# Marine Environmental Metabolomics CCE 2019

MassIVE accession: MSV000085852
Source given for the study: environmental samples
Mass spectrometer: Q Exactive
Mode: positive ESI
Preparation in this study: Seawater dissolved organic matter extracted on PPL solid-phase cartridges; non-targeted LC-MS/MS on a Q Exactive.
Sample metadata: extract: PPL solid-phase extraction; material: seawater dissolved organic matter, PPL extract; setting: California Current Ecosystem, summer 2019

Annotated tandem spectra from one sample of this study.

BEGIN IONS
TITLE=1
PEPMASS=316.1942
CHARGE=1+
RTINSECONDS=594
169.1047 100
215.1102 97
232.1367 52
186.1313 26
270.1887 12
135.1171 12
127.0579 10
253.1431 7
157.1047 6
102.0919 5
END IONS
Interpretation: C16H30NO3S+; most likely C16H29NO3S as [M+H]+. No structure assigned. Estimated probability 0.94.
Annotated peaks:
270.1887 C15H28NOS+
232.1367 C11H22NO2S+
215.1102 C11H19O2S+
186.1313 C10H20NS+
169.1047 C10H17S+
157.1047 C9H17S+
135.1171 C10H15+
127.0579 C7H11S+
102.0919 C5H12NO+

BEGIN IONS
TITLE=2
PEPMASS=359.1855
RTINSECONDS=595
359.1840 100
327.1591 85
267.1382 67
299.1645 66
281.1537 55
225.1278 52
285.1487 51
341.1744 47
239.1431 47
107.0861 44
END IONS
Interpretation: Unassigned.

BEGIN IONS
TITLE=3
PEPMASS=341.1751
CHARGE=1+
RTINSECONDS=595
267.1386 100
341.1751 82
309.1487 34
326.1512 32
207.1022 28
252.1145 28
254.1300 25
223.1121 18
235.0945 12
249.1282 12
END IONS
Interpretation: The ion is C21H25O4+. Estimated probability 0.98.
Annotated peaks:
341.1751 precursor
326.1512 C20H22O4+•
309.1487 C20H21O3+
267.1386 C18H19O2+
254.1300 C17H18O2+•
252.1145 C17H16O2+•
249.1282 C18H17O+
223.1121 C16H15O+
207.1022 C12H15O3+

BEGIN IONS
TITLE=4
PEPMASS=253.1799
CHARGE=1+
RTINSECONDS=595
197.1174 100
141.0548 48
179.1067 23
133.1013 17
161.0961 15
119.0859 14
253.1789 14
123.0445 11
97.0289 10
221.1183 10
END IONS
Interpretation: The ion is C15H25O3+. Estimated probability 1.00.
Annotated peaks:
253.1789 precursor
197.1174 C11H17O3+
179.1067 C11H15O2+
141.0548 C7H9O3+
133.1013 C10H13+
123.0445 C7H7O2+
119.0859 C9H11+
97.0289 C5H5O2+

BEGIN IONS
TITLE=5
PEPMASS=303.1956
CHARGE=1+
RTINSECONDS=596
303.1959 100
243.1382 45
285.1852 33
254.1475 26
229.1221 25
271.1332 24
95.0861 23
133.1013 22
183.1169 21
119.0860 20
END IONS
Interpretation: The ion is C19H27O3+. Estimated probability 1.00.
Annotated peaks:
303.1959 precursor
285.1852 C19H25O2+
243.1382 C16H19O2+
229.1221 C15H17O2+
183.1169 C14H15+
133.1013 C10H13+
119.0860 C9H11+
95.0861 C7H11+

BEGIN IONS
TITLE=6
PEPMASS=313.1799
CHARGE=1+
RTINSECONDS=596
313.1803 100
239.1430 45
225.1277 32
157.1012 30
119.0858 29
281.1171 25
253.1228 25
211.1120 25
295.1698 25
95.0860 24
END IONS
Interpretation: The ion is C20H25O3+. Estimated probability 0.99.
Annotated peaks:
313.1803 precursor
295.1698 C20H23O2+
253.1228 C17H17O2+
239.1430 C17H19O+
225.1277 C16H17O+
211.1120 C15H15O+
157.1012 C12H13+
119.0858 C9H11+
95.0860 C7H11+

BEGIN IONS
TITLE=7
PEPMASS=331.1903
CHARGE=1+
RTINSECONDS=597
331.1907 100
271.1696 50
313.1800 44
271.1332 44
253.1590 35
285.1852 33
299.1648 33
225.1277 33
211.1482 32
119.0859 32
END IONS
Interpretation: The ion is C20H27O4+. Estimated probability 1.00.
Annotated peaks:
331.1907 precursor
313.1800 C20H25O3+
299.1648 C19H23O3+
285.1852 C19H25O2+
271.1696 C18H23O2+
271.1332 C17H19O3+
253.1590 C18H21O+
225.1277 C16H17O+
211.1482 C16H19+
119.0859 C9H11+

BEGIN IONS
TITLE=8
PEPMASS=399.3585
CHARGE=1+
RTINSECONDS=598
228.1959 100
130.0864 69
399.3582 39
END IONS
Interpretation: C23H47N2O3+; most likely C23H46N2O3 as [M+H]+. No structure assigned. Estimated probability 0.90.
Annotated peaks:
399.3582 precursor
228.1959 C13H26NO2+
130.0864 C6H12NO2+

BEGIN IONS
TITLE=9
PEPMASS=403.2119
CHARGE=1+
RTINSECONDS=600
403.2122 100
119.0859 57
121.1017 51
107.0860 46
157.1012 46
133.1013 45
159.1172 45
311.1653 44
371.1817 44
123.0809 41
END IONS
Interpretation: The ion is C23H31O6+. Estimated probability 1.00.
Annotated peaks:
403.2122 precursor
311.1653 C20H23O3+
159.1172 C12H15+
157.1012 C12H13+
133.1013 C10H13+
123.0809 C8H11O+
121.1017 C9H13+
119.0859 C9H11+
107.0860 C8H11+

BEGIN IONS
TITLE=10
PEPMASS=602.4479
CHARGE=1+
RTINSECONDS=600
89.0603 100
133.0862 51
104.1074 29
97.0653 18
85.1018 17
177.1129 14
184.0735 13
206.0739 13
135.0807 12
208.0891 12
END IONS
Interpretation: The ion is C29H64NO11+. Estimated probability 0.99.
Annotated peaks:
208.0891 C15H12O+•
184.0735 C9H12O4+•
177.1129 C8H17O4+
135.0807 C9H11O+
133.0862 C6H13O3+
97.0653 C6H9O+
89.0603 C4H9O2+
85.1018 C6H13+

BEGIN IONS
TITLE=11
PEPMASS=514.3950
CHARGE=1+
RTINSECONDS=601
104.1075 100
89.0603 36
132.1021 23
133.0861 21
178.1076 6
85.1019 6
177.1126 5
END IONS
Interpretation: The ion is C25H56NO9+. Estimated probability 1.00.
Annotated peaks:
178.1076 C7H16NO4+
177.1126 C8H17O4+
133.0861 C6H13O3+
89.0603 C4H9O2+
85.1019 C6H13+

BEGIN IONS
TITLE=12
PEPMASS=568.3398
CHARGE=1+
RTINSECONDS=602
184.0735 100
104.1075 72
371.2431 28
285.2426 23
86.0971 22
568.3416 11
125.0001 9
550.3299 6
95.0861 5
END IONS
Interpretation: Level 3: LPC 22:6 | C30H50NO7P | [M+H]+.
Annotated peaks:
568.3416 precursor
550.3299 C30H49NO6P+
285.2426 C17H33O3+
184.0735 C5H15NO4P+
125.0001 C2H6O4P+
104.1075 C5H14NO+
95.0861 C7H11+
86.0971 C5H12N+

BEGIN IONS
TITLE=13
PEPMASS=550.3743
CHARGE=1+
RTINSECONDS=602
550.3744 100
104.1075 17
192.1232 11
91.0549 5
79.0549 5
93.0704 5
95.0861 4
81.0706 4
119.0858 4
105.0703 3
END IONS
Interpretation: Ion formula probably C31H52NO7+. Estimated probability 0.76.
Annotated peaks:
550.3744 precursor
192.1232 C8H18NO4+
119.0858 C9H11+
105.0703 C8H9+
104.1075 C5H14NO+
95.0861 C7H11+
93.0704 C7H9+
91.0549 C7H7+
81.0706 C6H9+
79.0549 C6H7+

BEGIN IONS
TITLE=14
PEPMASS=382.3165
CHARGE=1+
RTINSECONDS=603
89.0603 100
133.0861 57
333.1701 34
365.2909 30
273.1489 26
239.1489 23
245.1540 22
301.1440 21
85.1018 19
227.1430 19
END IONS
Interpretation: C19H44NO6+; most likely C19H40O6 as [M+NH4]+. No structure assigned. Class: Organooxygen compounds. Estimated probability 0.99.
Possible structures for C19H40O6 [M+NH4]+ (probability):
3,6,9,12,15-Pentaoxatetracosan-1-ol, CCCCCCCCCOCCOCCOCCOCCOCCO, p=0.18
something else, p=0.82
Annotated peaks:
365.2909 C19H41O6+
239.1489 C10H23O6+
133.0861 C6H13O3+
89.0603 C4H9O2+
85.1018 C6H13+

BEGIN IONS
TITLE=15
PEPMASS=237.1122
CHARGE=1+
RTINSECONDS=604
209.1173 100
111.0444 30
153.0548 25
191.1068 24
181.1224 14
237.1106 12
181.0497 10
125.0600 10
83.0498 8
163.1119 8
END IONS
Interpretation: The ion is C13H17O4+. Estimated probability 0.99.
Annotated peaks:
237.1106 precursor
209.1173 C12H17O3+
191.1068 C12H15O2+
181.1224 C11H17O2+
181.0497 C9H9O4+
163.1119 C11H15O+
153.0548 C8H9O3+
125.0600 C7H9O2+
111.0444 C6H7O2+
83.0498 C5H7O+

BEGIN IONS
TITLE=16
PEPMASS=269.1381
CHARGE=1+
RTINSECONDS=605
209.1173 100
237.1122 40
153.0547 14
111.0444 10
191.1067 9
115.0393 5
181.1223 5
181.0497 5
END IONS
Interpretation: The ion is C14H21O5+. Estimated probability 1.00.
Annotated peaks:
237.1122 C13H17O4+
209.1173 C12H17O3+
191.1067 C12H15O2+
181.1223 C11H17O2+
181.0497 C9H9O4+
153.0547 C8H9O3+
115.0393 C5H7O3+
111.0444 C6H7O2+

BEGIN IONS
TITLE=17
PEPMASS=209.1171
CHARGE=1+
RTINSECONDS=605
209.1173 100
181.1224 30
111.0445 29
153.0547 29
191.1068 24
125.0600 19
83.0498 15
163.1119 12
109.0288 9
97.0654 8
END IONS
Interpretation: The ion is C12H17O3+. Estimated probability 1.00.
Annotated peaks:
209.1173 precursor
191.1068 C12H15O2+
181.1224 C11H17O2+
163.1119 C11H15O+
153.0547 C8H9O3+
125.0600 C7H9O2+
111.0445 C6H7O2+
109.0288 C6H5O2+
97.0654 C6H9O+
83.0498 C5H7O+

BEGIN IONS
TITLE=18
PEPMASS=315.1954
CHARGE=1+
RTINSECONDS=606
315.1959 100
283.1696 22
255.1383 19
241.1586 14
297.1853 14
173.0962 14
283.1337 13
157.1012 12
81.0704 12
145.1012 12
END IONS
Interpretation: The ion is C20H27O3+. Estimated probability 1.00.
Annotated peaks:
315.1959 precursor
297.1853 C20H25O2+
283.1696 C19H23O2+
255.1383 C17H19O2+
241.1586 C17H21O+
173.0962 C12H13O+
157.1012 C12H13+
145.1012 C11H13+
81.0704 C6H9+

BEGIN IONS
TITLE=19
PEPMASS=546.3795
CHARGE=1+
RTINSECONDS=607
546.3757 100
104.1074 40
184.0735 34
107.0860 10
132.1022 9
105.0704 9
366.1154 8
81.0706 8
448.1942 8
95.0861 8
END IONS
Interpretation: Level 3: LDGTS 22:6 | C32H51NO6 | [M+H]+. The chain is known only by its carbons and double bonds.
Annotated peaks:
546.3757 precursor
132.1022 C6H14NO2+
107.0860 C8H11+
105.0704 C8H9+
95.0861 C7H11+
81.0706 C6H9+

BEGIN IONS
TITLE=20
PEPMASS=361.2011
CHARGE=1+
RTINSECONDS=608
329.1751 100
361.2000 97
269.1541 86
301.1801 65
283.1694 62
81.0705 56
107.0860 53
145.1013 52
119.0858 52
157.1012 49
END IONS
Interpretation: The ion is C21H29O5+. Estimated probability 1.00.
Annotated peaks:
361.2000 precursor
329.1751 C20H25O4+
301.1801 C19H25O3+
283.1694 C19H23O2+
269.1541 C18H21O2+
157.1012 C12H13+
145.1013 C11H13+
119.0858 C9H11+
107.0860 C8H11+
81.0705 C6H9+

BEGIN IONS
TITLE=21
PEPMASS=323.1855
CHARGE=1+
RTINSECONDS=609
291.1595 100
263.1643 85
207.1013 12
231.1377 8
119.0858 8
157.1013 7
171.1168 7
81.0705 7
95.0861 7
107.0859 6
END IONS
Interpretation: C18H27O5+; most likely C18H26O5 as [M+H]+. No structure assigned. Estimated probability 0.93.
Annotated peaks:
291.1595 C17H23O4+
263.1643 C16H23O3+
231.1377 C15H19O2+
207.1013 C12H15O3+
171.1168 C13H15+
157.1013 C12H13+
119.0858 C9H11+
107.0859 C8H11+
95.0861 C7H11+
81.0705 C6H9+

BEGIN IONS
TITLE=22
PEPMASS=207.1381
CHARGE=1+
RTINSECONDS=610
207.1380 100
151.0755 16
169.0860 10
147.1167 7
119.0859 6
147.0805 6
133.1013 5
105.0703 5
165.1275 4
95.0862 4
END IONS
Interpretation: The ion is C13H19O2+. Estimated probability 1.00.
Annotated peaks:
207.1380 precursor
165.1275 C11H17O+
151.0755 C9H11O2+
147.1167 C11H15+
147.0805 C10H11O+
133.1013 C10H13+
119.0859 C9H11+
105.0703 C8H9+
95.0862 C7H11+

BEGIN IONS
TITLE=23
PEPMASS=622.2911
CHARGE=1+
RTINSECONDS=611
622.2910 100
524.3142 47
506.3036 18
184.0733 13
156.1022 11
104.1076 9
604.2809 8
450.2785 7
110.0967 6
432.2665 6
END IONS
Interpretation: No annotation.

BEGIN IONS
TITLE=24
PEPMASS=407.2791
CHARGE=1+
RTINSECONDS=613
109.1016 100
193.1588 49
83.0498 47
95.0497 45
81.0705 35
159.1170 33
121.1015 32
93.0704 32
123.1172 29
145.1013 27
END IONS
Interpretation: The ion is C24H39O5+. Estimated probability 1.00.
Annotated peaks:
193.1588 C13H21O+
159.1170 C12H15+
145.1013 C11H13+
123.1172 C9H15+
121.1015 C9H13+
109.1016 C8H13+
95.0497 C6H7O+
93.0704 C7H9+
83.0498 C5H7O+
81.0705 C6H9+

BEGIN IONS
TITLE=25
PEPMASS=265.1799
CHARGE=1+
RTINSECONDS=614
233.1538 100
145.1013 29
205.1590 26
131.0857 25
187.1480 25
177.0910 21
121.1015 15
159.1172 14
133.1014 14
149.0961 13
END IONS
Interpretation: C16H25O3+; most likely C16H24O3 as [M+H]+. No structure assigned. Estimated probability 0.89.
Annotated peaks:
233.1538 C15H21O2+
205.1590 C14H21O+
187.1480 C14H19+
177.0910 C11H13O2+
159.1172 C12H15+
149.0961 C10H13O+
145.1013 C11H13+
133.1014 C10H13+
131.0857 C10H11+
121.1015 C9H13+

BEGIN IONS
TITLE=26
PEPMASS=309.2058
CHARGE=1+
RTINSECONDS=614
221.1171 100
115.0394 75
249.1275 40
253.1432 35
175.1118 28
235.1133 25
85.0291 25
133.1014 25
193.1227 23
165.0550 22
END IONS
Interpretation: The ion is C18H29O4+. Estimated probability 1.00.
Annotated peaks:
221.1171 C13H17O3+
193.1227 C12H17O2+
175.1118 C12H15O+
165.0550 C9H9O3+
133.1014 C10H13+
115.0394 C5H7O3+
85.0291 C4H5O2+

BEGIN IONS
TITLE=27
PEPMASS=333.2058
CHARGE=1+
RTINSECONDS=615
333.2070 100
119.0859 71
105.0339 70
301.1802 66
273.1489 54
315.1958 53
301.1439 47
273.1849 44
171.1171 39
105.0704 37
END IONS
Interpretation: The ion is C20H29O4+. Estimated probability 1.00.
Annotated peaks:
333.2070 precursor
315.1958 C20H27O3+
301.1802 C19H25O3+
273.1849 C18H25O2+
273.1489 C17H21O3+
171.1171 C13H15+
119.0859 C9H11+
105.0704 C8H9+
105.0339 C7H5O+

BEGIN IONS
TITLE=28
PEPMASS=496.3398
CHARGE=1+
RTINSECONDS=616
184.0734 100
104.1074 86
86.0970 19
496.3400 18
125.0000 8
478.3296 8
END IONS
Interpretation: Fragments are those of a lysophosphatidylcholine. Mass fits LPC 16:0, C24H50NO7P, as [M+H]+. The spectrum gives chain length, not branching or attachment site.
Annotated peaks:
496.3400 precursor
478.3296 C24H49NO6P+
184.0734 C5H15NO4P+
125.0000 C2H6O4P+
104.1074 C5H14NO+
86.0970 C5H12N+

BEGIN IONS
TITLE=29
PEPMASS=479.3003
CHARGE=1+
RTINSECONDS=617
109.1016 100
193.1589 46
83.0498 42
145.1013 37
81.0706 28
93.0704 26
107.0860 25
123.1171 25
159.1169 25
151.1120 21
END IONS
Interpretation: The ion is C27H43O7+. Estimated probability 1.00.
Annotated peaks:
193.1589 C13H21O+
159.1169 C12H15+
151.1120 C10H15O+
145.1013 C11H13+
123.1171 C9H15+
109.1016 C8H13+
107.0860 C8H11+
93.0704 C7H9+
83.0498 C5H7O+
81.0706 C6H9+

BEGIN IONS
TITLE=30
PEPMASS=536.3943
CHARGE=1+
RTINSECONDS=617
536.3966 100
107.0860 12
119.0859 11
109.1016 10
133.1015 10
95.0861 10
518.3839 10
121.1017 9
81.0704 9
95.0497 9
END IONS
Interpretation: Level 4: C31H53NO6 | [M+H]+.
Annotated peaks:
536.3966 precursor
518.3839 C31H52NO5+
133.1015 C10H13+
121.1017 C9H13+
119.0859 C9H11+
109.1016 C8H13+
107.0860 C8H11+
95.0861 C7H11+
95.0497 C6H7O+
81.0704 C6H9+

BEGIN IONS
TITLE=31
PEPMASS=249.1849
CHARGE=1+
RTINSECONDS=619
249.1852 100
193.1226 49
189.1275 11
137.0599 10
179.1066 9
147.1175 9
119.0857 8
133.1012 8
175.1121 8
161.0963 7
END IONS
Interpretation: The ion is C16H25O2+. Estimated probability 1.00.
Annotated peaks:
249.1852 precursor
193.1226 C12H17O2+
189.1275 C13H17O+
179.1066 C11H15O2+
175.1121 C12H15O+
161.0963 C11H13O+
147.1175 C11H15+
137.0599 C8H9O2+
133.1012 C10H13+
119.0857 C9H11+

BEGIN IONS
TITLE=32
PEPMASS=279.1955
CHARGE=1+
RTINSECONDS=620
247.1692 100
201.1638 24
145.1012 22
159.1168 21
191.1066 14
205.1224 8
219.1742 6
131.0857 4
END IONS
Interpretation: The ion is C17H27O3+. Estimated probability 1.00.
Annotated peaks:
247.1692 C16H23O2+
219.1742 C15H23O+
205.1224 C13H17O2+
201.1638 C15H21+
191.1066 C12H15O2+
159.1168 C12H15+
145.1012 C11H13+
131.0857 C10H11+

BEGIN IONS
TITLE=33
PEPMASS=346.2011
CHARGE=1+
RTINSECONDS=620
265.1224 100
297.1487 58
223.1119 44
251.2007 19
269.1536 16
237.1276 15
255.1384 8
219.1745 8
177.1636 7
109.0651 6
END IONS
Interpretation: C20H28NO4+; most likely C20H24O4 as [M+NH4]+. No structure assigned. Estimated probability 0.98.
Annotated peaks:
297.1487 C19H21O3+
269.1536 C18H21O2+
265.1224 C18H17O2+
255.1384 C17H19O2+
237.1276 C17H17O+
219.1745 C15H23O+
177.1636 C13H21+
109.0651 C7H9O+

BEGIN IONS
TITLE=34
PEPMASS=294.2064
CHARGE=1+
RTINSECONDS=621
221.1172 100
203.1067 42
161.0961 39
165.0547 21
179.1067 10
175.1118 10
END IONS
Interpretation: The ion is C17H28NO3+. Estimated probability 1.00.
Annotated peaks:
221.1172 C13H17O3+
179.1067 C11H15O2+
175.1118 C12H15O+
165.0547 C9H9O3+
161.0961 C11H13O+

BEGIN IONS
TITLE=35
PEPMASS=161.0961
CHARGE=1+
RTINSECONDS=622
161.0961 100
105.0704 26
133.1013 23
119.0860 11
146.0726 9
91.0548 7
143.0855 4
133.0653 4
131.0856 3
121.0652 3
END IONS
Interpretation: The ion is C11H13O+. Estimated probability 1.00.
Annotated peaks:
161.0961 precursor
146.0726 C10H10O+•
143.0855 C11H11+
133.1013 C10H13+
133.0653 C9H9O+
131.0856 C10H11+
121.0652 C8H9O+
119.0860 C9H11+
105.0704 C8H9+
91.0548 C7H7+

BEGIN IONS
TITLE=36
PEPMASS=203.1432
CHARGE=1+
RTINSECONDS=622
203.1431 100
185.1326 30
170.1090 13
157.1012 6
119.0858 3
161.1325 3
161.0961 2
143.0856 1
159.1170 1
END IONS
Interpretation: The ion is C14H19O+. Estimated probability 1.00.
Annotated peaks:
203.1431 precursor
185.1326 C14H17+
170.1090 C13H14+•
161.1325 C12H17+
161.0961 C11H13O+
159.1170 C12H15+
157.1012 C12H13+
143.0856 C11H11+
119.0858 C9H11+

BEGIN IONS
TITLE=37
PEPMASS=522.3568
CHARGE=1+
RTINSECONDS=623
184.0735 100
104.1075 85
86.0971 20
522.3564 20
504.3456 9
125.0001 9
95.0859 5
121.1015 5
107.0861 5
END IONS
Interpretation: [M+H]+ of LPC 18:1, C26H52NO7P (rule-based lipid annotation).
Annotated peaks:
522.3564 precursor
504.3456 C26H51NO6P+
184.0735 C5H15NO4P+
125.0001 C2H6O4P+
121.1015 C9H13+
107.0861 C8H11+
104.1075 C5H14NO+
95.0859 C7H11+
86.0971 C5H12N+

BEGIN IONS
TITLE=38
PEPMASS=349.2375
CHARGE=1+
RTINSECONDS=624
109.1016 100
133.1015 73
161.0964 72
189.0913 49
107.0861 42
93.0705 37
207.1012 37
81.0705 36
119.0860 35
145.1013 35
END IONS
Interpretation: The ion is C21H33O4+. Estimated probability 1.00.
Annotated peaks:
189.0913 C12H13O2+
161.0964 C11H13O+
145.1013 C11H13+
133.1015 C10H13+
119.0860 C9H11+
109.1016 C8H13+
107.0861 C8H11+
93.0705 C7H9+
81.0705 C6H9+
